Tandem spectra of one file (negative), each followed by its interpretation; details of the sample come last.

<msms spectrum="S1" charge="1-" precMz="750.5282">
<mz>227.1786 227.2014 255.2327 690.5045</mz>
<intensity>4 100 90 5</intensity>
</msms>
[M+HCOO]- of PC 14:0_16:0, C38H76NO8P (rule-based lipid annotation). Branching and the place of the chain on the backbone are not determined. CE 27.5.
Annotated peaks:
  m/z 227.2014 C14H27O2-
  m/z 255.2327 C16H31O2-

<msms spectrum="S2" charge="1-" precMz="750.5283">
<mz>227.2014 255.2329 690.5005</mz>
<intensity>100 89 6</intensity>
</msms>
Likely formula C38H76NO8P ([M+HCOO]-, ion C39H77NO10P-). Class: Glycerophospholipids. CE 27.5.
Annotated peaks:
  m/z 227.2014 C14H27O2-
  m/z 255.2329 C16H31O2-

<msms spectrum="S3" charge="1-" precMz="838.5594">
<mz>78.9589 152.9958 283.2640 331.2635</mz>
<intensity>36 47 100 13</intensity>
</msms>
Likely formula C46H82NO10P ([M-H]-, ion C46H81NO10P-). CE 27.5.
Annotated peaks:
  m/z 78.9589 O3P-
  m/z 152.9958 C3H6O5P-
  m/z 283.2640 C18H35O2-
  m/z 331.2635 C22H35O2-

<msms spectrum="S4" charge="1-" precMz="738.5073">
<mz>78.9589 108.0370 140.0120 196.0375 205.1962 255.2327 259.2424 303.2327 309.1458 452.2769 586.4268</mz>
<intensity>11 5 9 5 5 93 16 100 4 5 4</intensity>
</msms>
Fragments are those of a phosphatidylethanolamine. Mass fits PE 16:0_20:4, C41H74NO8P, as [M-H]-. CE 27.5.
Annotated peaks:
  m/z 78.9589 O3P-
  m/z 140.0120 C2H7NO4P-
  m/z 196.0375 C5H11NO5P-
  m/z 205.1962 C15H25-
  m/z 255.2327 C16H31O2-
  m/z 259.2424 C19H31-
  m/z 303.2327 C20H31O2-
  m/z 452.2769 C21H43NO7P-
  m/z 586.4268 C39H56NO3-

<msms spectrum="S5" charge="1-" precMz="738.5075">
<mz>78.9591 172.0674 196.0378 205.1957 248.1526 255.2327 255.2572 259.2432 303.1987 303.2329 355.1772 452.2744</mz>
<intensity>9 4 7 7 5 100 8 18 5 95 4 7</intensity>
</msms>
Fragments are those of a phosphatidylethanolamine. Mass fits PE 16:0_20:4, C41H74NO8P, as [M-H]-. CE 27.5.
Annotated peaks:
  m/z 78.9591 O3P-
  m/z 196.0378 C5H11NO5P-
  m/z 205.1957 C15H25-
  m/z 255.2327 C16H31O2-
  m/z 259.2432 C19H31-
  m/z 303.2329 C20H31O2-

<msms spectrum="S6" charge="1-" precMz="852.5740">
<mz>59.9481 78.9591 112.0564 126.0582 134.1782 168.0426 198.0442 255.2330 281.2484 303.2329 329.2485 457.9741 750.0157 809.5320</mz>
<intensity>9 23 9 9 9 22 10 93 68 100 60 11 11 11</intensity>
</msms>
Likely formula C46H82NO8P ([M+HCOO]-, ion C47H83NO10P-). CE 27.5.
Annotated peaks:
  m/z 78.9591 O3P-
  m/z 168.0426 C4H11NO4P-
  m/z 198.0442 C9H11O3P-•
  m/z 255.2330 C16H31O2-
  m/z 281.2484 C18H33O2-
  m/z 303.2329 C20H31O2-
  m/z 329.2485 C22H33O2-
  m/z 809.5320 C45H78O10P-

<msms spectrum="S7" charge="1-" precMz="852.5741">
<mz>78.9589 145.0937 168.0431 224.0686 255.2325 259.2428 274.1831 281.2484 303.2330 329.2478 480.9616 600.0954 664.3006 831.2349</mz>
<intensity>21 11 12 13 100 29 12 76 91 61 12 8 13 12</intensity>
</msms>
Likely formula C46H82NO8P ([M+HCOO]-, ion C47H83NO10P-). CE 27.5.
Annotated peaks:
  m/z 78.9589 O3P-
  m/z 168.0431 C4H11NO4P-
  m/z 224.0686 C7H15NO5P-
  m/z 255.2325 C16H31O2-
  m/z 259.2428 C19H31-
  m/z 281.2484 C18H33O2-
  m/z 303.2330 C20H31O2-
  m/z 329.2478 C22H33O2-

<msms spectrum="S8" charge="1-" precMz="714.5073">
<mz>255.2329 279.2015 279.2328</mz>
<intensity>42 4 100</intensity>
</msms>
phosphatidylethanolamine; PE 16:0_18:2; C39H74NO8P; [M-H]-. CE 27.5.
Annotated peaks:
  m/z 255.2329 C16H31O2-
  m/z 279.2328 C18H31O2-

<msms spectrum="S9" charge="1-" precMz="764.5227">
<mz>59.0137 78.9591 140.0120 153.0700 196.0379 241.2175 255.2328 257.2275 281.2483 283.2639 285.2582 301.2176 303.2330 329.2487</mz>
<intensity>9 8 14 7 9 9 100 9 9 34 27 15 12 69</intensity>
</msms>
[M-H]- of PE 16:0_22:5, C43H76NO8P (rule-based lipid annotation). Double-bond positions are not determined. CE 27.5.
Annotated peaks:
  m/z 59.0137 C2H3O2-
  m/z 78.9591 O3P-
  m/z 140.0120 C2H7NO4P-
  m/z 153.0700 C12H9-
  m/z 196.0379 C5H11NO5P-
  m/z 241.2175 C15H29O2-
  m/z 255.2328 C16H31O2-
  m/z 257.2275 C19H29-
  m/z 281.2483 C18H33O2-
  m/z 283.2639 C18H35O2-
  m/z 285.2582 C21H33-
  m/z 301.2176 C20H29O2-
  m/z 303.2330 C20H31O2-
  m/z 329.2487 C22H33O2-

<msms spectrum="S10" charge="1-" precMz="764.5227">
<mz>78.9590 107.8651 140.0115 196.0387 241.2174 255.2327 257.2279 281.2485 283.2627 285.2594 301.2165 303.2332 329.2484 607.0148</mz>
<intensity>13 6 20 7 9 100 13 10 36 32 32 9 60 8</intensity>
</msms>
phosphatidylethanolamine; PE 38:5; C43H76NO8P; [M-H]-. CE 27.5.
Annotated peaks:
  m/z 78.9590 O3P-
  m/z 140.0115 C2H7NO4P-
  m/z 196.0387 C5H11NO5P-
  m/z 241.2174 C15H29O2-
  m/z 255.2327 C16H31O2-
  m/z 257.2279 C19H29-
  m/z 281.2485 C18H33O2-
  m/z 285.2594 C21H33-
  m/z 301.2165 C20H29O2-
  m/z 303.2332 C20H31O2-
  m/z 329.2484 C22H33O2-

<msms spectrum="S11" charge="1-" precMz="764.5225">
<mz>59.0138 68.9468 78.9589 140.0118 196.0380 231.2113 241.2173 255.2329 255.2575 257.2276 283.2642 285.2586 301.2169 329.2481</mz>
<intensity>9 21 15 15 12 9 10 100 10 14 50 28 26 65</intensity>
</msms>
phosphatidylethanolamine; PE 38:5; C43H76NO8P; [M-H]-. CE 27.5.
Annotated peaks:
  m/z 59.0138 C2H3O2-
  m/z 78.9589 O3P-
  m/z 140.0118 C2H7NO4P-
  m/z 196.0380 C5H11NO5P-
  m/z 231.2113 C17H27-
  m/z 241.2173 C15H29O2-
  m/z 255.2329 C16H31O2-
  m/z 257.2276 C19H29-
  m/z 283.2642 C18H35O2-
  m/z 285.2586 C21H33-
  m/z 301.2169 C20H29O2-
  m/z 329.2481 C22H33O2-

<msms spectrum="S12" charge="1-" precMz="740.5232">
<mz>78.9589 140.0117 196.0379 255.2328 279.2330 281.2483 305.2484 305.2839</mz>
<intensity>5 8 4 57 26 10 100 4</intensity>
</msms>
PE 16:0_20:3, C41H76NO8P, [M-H]-; phosphatidylethanolamine by its class-specific fragments. CE 27.5.
Annotated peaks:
  m/z 78.9589 O3P-
  m/z 140.0117 C2H7NO4P-
  m/z 196.0379 C5H11NO5P-
  m/z 255.2328 C16H31O2-
  m/z 279.2330 C18H31O2-
  m/z 281.2483 C18H33O2-
  m/z 305.2484 C20H33O2-
  m/z 305.2839 C21H37O-

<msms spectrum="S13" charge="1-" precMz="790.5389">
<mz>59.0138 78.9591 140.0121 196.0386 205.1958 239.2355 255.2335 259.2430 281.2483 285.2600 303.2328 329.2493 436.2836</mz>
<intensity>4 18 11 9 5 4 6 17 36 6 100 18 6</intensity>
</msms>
phosphatidylethanolamine; PE 18:1_22:5; C45H78NO8P; [M-H]-. CE 27.5.
Annotated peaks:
  m/z 59.0138 C2H3O2-
  m/z 78.9591 O3P-
  m/z 140.0121 C2H7NO4P-
  m/z 196.0386 C5H11NO5P-
  m/z 205.1958 C15H25-
  m/z 255.2335 C16H31O2-
  m/z 259.2430 C19H31-
  m/z 281.2483 C18H33O2-
  m/z 303.2328 C20H31O2-
  m/z 329.2493 C22H33O2-
  m/z 436.2836 C21H43NO6P-

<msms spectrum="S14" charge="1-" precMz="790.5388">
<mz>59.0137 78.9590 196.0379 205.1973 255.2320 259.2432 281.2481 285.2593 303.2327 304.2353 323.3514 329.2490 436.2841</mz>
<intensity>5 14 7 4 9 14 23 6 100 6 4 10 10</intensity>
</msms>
PE 18:1_22:5, C45H78NO8P, [M-H]-; phosphatidylethanolamine by its class-specific fragments. Double-bond positions are not determined. CE 27.5.
Annotated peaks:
  m/z 59.0137 C2H3O2-
  m/z 78.9590 O3P-
  m/z 196.0379 C5H11NO5P-
  m/z 255.2320 C16H31O2-
  m/z 259.2432 C19H31-
  m/z 281.2481 C18H33O2-
  m/z 285.2593 C21H33-
  m/z 303.2327 C20H31O2-
  m/z 329.2490 C22H33O2-

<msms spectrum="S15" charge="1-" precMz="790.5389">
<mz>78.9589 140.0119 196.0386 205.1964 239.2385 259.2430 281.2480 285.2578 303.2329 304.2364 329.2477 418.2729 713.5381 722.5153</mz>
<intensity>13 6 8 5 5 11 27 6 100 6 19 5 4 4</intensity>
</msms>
Fragments are those of a phosphatidylethanolamine. Mass fits PE 18:1_22:5, C45H78NO8P, as [M-H]-. CE 27.5.
Annotated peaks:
  m/z 78.9589 O3P-
  m/z 140.0119 C2H7NO4P-
  m/z 196.0386 C5H11NO5P-
  m/z 205.1964 C15H25-
  m/z 239.2385 C16H31O-
  m/z 259.2430 C19H31-
  m/z 281.2480 C18H33O2-
  m/z 285.2578 C21H33-
  m/z 303.2329 C20H31O2-
  m/z 329.2477 C22H33O2-
  m/z 418.2729 C21H41NO5P-

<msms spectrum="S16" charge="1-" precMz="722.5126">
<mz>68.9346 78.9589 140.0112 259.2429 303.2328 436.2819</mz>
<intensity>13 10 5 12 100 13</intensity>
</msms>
Likely formula C41H74NO7P ([M-H]-, ion C41H73NO7P-). CE 27.5.
Annotated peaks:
  m/z 78.9589 O3P-
  m/z 140.0112 C2H7NO4P-
  m/z 259.2429 C19H31-
  m/z 303.2328 C20H31O2-
  m/z 436.2819 C21H43NO6P-

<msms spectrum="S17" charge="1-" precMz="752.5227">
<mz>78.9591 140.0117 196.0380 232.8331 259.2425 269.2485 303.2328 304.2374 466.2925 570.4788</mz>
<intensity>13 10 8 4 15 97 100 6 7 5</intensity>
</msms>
Lipid: PE 17:0_20:4 (C42H76NO8P, [M-H]-). Double-bond positions are not determined. CE 27.5.
Annotated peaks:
  m/z 78.9591 O3P-
  m/z 140.0117 C2H7NO4P-
  m/z 196.0380 C5H11NO5P-
  m/z 259.2425 C19H31-
  m/z 269.2485 C17H33O2-
  m/z 303.2328 C20H31O2-
  m/z 466.2925 C22H45NO7P-

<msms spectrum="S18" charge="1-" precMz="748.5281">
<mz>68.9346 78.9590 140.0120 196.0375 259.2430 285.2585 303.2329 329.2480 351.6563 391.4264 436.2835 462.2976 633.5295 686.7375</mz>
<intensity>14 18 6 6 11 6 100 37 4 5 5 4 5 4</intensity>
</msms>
Likely formula C43H76NO7P ([M-H]-, ion C43H75NO7P-). CE 27.5.
Annotated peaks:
  m/z 78.9590 O3P-
  m/z 140.0120 C2H7NO4P-
  m/z 196.0375 C5H11NO5P-
  m/z 259.2430 C19H31-
  m/z 285.2585 C21H33-
  m/z 303.2329 C20H31O2-
  m/z 329.2480 C22H33O2-
  m/z 436.2835 C21H43NO6P-
  m/z 462.2976 C23H45NO6P-

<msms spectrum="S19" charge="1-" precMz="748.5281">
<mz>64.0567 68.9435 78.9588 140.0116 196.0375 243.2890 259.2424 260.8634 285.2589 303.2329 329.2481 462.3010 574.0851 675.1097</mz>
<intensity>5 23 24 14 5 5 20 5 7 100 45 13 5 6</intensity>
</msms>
Likely formula C43H76NO7P ([M-H]-, ion C43H75NO7P-). Class: Glycerophospholipids. CE 27.5.
Annotated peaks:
  m/z 78.9588 O3P-
  m/z 140.0116 C2H7NO4P-
  m/z 196.0375 C5H11NO5P-
  m/z 259.2424 C19H31-
  m/z 285.2589 C21H33-
  m/z 303.2329 C20H31O2-
  m/z 329.2481 C22H33O2-

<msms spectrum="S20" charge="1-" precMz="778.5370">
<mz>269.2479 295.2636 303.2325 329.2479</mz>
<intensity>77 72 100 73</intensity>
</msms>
Likely formula C44H78NO8P ([M-H]-, ion C44H77NO8P-). CE 27.5.
Annotated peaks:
  m/z 269.2479 C17H33O2-
  m/z 295.2636 C19H35O2-
  m/z 303.2325 C20H31O2-
  m/z 329.2479 C22H33O2-

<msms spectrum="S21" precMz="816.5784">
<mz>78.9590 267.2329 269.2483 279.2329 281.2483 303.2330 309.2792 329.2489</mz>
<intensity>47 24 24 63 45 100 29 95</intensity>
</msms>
No confident match or formula. CE 27.5.

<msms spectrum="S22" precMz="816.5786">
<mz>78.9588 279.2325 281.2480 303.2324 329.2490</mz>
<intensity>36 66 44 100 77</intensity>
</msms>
Unknown. CE 27.5.

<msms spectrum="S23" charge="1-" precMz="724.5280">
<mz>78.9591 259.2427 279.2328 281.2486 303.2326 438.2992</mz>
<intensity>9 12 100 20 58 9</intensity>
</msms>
Likely formula C41H76NO7P ([M-H]-, ion C41H75NO7P-). CE 27.5.
Annotated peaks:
  m/z 78.9591 O3P-
  m/z 259.2427 C19H31-
  m/z 279.2328 C18H31O2-
  m/z 281.2486 C18H33O2-
  m/z 303.2326 C20H31O2-
  m/z 438.2992 C21H45NO6P-

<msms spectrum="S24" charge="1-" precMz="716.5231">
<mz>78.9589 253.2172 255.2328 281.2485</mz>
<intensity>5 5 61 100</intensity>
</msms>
Level 3: PE 16:0_18:1 | C39H76NO8P | [M-H]-. Chain lengths come from the fragments; sn-positions and double-bond positions are open. CE 27.5.
Annotated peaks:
  m/z 78.9589 O3P-
  m/z 253.2172 C16H29O2-
  m/z 255.2328 C16H31O2-
  m/z 281.2485 C18H33O2-

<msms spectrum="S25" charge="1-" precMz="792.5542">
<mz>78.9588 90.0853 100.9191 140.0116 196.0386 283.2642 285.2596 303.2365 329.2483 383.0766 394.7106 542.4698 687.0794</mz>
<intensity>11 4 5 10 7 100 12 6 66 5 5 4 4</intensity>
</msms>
PE 18:0_22:5, C45H80NO8P, [M-H]-; phosphatidylethanolamine by its class-specific fragments. Double-bond positions are not determined. CE 27.5.
Annotated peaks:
  m/z 78.9588 O3P-
  m/z 140.0116 C2H7NO4P-
  m/z 196.0386 C5H11NO5P-
  m/z 283.2642 C18H35O2-
  m/z 285.2596 C21H33-
  m/z 329.2483 C22H33O2-
  m/z 542.4698 C32H65NO3P-

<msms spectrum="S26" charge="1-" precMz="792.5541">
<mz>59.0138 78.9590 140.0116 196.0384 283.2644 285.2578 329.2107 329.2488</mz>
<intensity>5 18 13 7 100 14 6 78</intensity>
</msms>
phosphatidylethanolamine; PE 18:0_22:5; C45H80NO8P; [M-H]-. CE 27.5.
Annotated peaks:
  m/z 59.0138 C2H3O2-
  m/z 78.9590 O3P-
  m/z 140.0116 C2H7NO4P-
  m/z 196.0384 C5H11NO5P-
  m/z 283.2644 C18H35O2-
  m/z 285.2578 C21H33-
  m/z 329.2488 C22H33O2-

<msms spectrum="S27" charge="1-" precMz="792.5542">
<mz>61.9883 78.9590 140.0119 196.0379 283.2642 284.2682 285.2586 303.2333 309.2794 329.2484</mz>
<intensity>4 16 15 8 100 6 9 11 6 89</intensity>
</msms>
Lipid: PE 18:0_22:5 (C45H80NO8P, [M-H]-). CE 27.5.
Annotated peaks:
  m/z 78.9590 O3P-
  m/z 140.0119 C2H7NO4P-
  m/z 196.0379 C5H11NO5P-
  m/z 283.2642 C18H35O2-
  m/z 285.2586 C21H33-
  m/z 303.2333 C20H31O2-
  m/z 309.2794 C20H37O2-
  m/z 329.2484 C22H33O2-

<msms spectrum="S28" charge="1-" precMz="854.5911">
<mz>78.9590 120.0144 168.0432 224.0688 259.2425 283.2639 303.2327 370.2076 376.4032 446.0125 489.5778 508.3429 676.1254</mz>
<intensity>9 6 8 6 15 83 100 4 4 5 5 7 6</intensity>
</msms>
Lipid PC 38:4 (C46H84NO8P, [M+HCOO]-); chains and positions are not fixed. CE 27.5.
Annotated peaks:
  m/z 78.9590 O3P-
  m/z 168.0432 C4H11NO4P-
  m/z 224.0688 C7H15NO5P-
  m/z 259.2425 C19H31-
  m/z 283.2639 C18H35O2-
  m/z 303.2327 C20H31O2-

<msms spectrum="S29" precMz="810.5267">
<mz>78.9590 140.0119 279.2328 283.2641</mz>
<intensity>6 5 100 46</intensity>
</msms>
No annotation. CE 27.5.

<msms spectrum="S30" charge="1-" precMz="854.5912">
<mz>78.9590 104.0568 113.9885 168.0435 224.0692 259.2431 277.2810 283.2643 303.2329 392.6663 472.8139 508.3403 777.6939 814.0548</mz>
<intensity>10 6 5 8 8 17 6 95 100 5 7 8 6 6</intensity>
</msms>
Lipid PC 38:4 (C46H84NO8P, [M+HCOO]-); chains and positions are not fixed. CE 27.5.
Annotated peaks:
  m/z 78.9590 O3P-
  m/z 168.0435 C4H11NO4P-
  m/z 224.0692 C7H15NO5P-
  m/z 259.2431 C19H31-
  m/z 283.2643 C18H35O2-
  m/z 303.2329 C20H31O2-
  m/z 508.3403 C25H51NO7P-
